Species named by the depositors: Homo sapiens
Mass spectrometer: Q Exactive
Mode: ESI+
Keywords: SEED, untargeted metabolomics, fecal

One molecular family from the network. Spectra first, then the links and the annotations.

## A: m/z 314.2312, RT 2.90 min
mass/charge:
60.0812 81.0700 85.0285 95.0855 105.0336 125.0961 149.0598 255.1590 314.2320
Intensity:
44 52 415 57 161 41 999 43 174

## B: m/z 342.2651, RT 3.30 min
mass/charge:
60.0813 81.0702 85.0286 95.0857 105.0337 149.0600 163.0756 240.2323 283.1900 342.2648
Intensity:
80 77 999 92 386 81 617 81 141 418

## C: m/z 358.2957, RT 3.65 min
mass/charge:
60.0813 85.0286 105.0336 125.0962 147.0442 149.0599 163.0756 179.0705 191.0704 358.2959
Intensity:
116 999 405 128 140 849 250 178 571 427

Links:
C = A +C3H8 (44.0645)
C = B +CH4 (16.0305)

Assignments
C: acylcarnitine; CAR 13:0; C20H39NO4; [M+H]+.
A: Fragments are those of a acylcarnitine. Mass fits CAR 10:1, C17H31NO4, as [M+H]+.
B: Lipid: CAR 12:1 (C19H35NO4, [M+H]+).
